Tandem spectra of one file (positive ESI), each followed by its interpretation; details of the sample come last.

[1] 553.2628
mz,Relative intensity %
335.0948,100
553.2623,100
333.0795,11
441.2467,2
The ion is C26H42NaO11+. (p = 0.93). tR 350 s.
Peak formulas, by exact mass: 553.2623 C26H42NaO11+ (precursor); 335.0948 C11H20NaO10+; 333.0795 C11H18NaO10+

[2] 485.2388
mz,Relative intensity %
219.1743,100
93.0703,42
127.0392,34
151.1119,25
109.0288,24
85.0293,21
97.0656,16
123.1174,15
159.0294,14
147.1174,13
The ion is C24H37O10+. (p = 0.97). tR 354 s.
Peak formulas, by exact mass: 219.1743 C15H23O+; 159.0294 C6H7O5+; 151.1119 C10H15O+; 147.1174 C11H15+; 127.0392 C6H7O3+; 123.1174 C9H15+; 109.0288 C6H5O2+; 97.0656 C6H9O+; 93.0703 C7H9+; 85.0293 C4H5O2+

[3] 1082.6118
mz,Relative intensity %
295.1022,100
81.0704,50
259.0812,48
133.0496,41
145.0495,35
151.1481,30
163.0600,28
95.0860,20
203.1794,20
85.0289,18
C52H92NO22+; most likely C52H88O22 as [M+NH4]+. No structure assigned. (p = 0.98). tR 359 s.
Candidates for C52H88O22 [M+NH4]+, with the chance of each: CC(C)=CCCC(C)(OC1OC(COC2OCC(O)C(O)C2O)C(O)C(O)C1O)C1CCC2(C)C3CCC4C(C)(C)C(OC5OC(CO)C(O)C(O)C5OC5OC(CO)C(O)C(O)C5O)CCC4(C)C3CC(O)C12, p=0.08; CC(C)=CCCC(OC1OC(COC2OCC(O)C(O)C2O)C(O)C(O)C1O)C1CCC2(C)C1CCC1C3(CO)CCC(OC4OC(CO)C(O)C(O)C4OC4OC(CO)C(O)C(O)C4O)C(C)(C)C3CCC12C, p=0.04; CC(C)=CCCC(C)(OC1OC(COC2OCC(O)C(O)C2O)C(O)C(O)C1O)C1CCC2C1C(O)CC1C2(C)CCC2C(C)(C)C(OC3OC(CO)C(O)C(O)C3OC3OC(CO)C(O)C(O)C3O)CCC21C, p=0.03; something else, p=0.85
Peak formulas, by exact mass: 295.1022 C11H19O9+; 259.0812 C11H15O7+; 203.1794 C15H23+; 163.0600 C6H11O5+; 151.1481 C11H19+; 145.0495 C6H9O4+; 133.0496 C5H9O4+; 95.0860 C7H11+; 85.0289 C4H5O2+; 81.0704 C6H9+

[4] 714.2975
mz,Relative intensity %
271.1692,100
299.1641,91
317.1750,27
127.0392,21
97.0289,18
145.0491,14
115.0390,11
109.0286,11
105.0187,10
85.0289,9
C33H48NO16+; most likely C33H44O16 as [M+NH4]+. No structure assigned. (p = 0.98). tR 365 s.
Peak formulas, by exact mass: 317.1750 C19H25O4+; 299.1641 C19H23O3+; 271.1692 C18H23O2+; 145.0491 C6H9O4+; 127.0392 C6H7O3+; 115.0390 C5H7O3+; 109.0286 C6H5O2+; 105.0187 C3H5O4+; 97.0289 C5H5O2+; 85.0289 C4H5O2+

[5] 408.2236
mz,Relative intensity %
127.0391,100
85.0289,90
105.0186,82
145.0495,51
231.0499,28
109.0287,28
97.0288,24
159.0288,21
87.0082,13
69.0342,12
C18H34NO9+; most likely C18H30O9 as [M+NH4]+. No structure assigned. (p = 0.99). tR 385 s.
Peak formulas, by exact mass: 159.0288 C6H7O5+; 145.0495 C6H9O4+; 127.0391 C6H7O3+; 109.0287 C6H5O2+; 105.0186 C3H5O4+; 97.0288 C5H5O2+; 87.0082 C3H3O3+; 85.0289 C4H5O2+; 69.0342 C4H5O+

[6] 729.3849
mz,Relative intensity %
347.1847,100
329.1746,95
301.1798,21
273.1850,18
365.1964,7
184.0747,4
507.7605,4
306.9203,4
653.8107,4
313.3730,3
The ion is C40H57O12+. (p = 0.91). tR 396 s.
Peak formulas, by exact mass: 365.1964 C20H29O6+; 347.1847 C20H27O5+; 329.1746 C20H25O4+; 301.1798 C19H25O3+; 273.1850 C18H25O2+

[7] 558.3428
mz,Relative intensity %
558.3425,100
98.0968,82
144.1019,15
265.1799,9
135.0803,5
The ion is C32H48NO7+. (p = 0.99). tR 409 s.
Peak formulas, by exact mass: 558.3425 C32H48NO7+ (precursor); 265.1799 C16H25O3+; 144.1019 C7H14NO2+; 135.0803 C9H11O+; 98.0968 C6H12N+

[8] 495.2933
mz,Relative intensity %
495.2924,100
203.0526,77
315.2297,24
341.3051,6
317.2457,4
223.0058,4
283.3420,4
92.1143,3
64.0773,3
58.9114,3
C25H44NaO8+; most likely C25H44O8 as [M+Na]+. No structure assigned. (p = 0.95). tR 414 s.
Peak formulas, by exact mass: 495.2924 C25H44NaO8+ (precursor); 341.3051 C21H41O3+; 317.2457 C19H34NaO2+; 315.2297 C19H32NaO2+; 203.0526 C6H12NaO6+

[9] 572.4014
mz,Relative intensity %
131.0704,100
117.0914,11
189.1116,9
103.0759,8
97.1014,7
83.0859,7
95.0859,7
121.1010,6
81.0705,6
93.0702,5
C27H58NO11+; most likely C27H54O11 as [M+NH4]+. No structure assigned. (p = 0.94). tR 433 s.
Candidates for C27H54O11 [M+NH4]+, with the chance of each: CC(O)COC(C)COC(C)COC(C)COC(C)COC(C)COC(C)COC(C)COC(C)C(=O)O (in silico), p=0.21; CC(O)COC(C)COC(C)COC(C)C(=O)OC(C)COC(C)COC(C)COC(C)COC(C)CO, p=0.06; CC(O)COC(C)COC(C)COC(C)COC(C)COC(C)COC(C)COC(C)COCCC(=O)O, p=0.04; something else, p=0.69
Peak formulas, by exact mass: 189.1116 C9H17O4+; 131.0704 C6H11O3+; 121.1010 C9H13+; 117.0914 C6H13O2+; 103.0759 C5H11O2+; 97.1014 C7H13+; 95.0859 C7H11+; 93.0702 C7H9+; 83.0859 C6H11+; 81.0705 C6H9+

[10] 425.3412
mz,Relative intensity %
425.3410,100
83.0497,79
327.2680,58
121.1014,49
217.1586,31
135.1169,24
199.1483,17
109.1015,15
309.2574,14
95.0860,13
C29H45O2+; most likely C29H44O2 as [M+H]+. No structure assigned. (p = 0.85). tR 490 s.
Candidates for C29H44O2 [M+H]+, with the chance of each: CC(C)=CC(=O)CC(C)C1CCC2C3=C(CCC21C)C1(C)CCC(=O)C(C)(C)C1CC3 (in silico), p=0.14; CC(C)=CC(=O)CC(C)C1CCC2(C)C3CCC4C(C)C(=O)CCC45CC35CCC12C, p=0.13; something else, p=0.73
Peak formulas, by exact mass: 425.3410 C29H45O2+ (precursor); 327.2680 C23H35O+; 309.2574 C23H33+; 217.1586 C15H21O+; 199.1483 C15H19+; 135.1169 C10H15+; 121.1014 C9H13+; 109.1015 C8H13+; 95.0860 C7H11+; 83.0497 C5H7O+

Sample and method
Organism: Microsorum musifolium
Mass spectrometer: Orbitrap Fusion
Material: leaf
Setting: botanical garden, adult live plants
Data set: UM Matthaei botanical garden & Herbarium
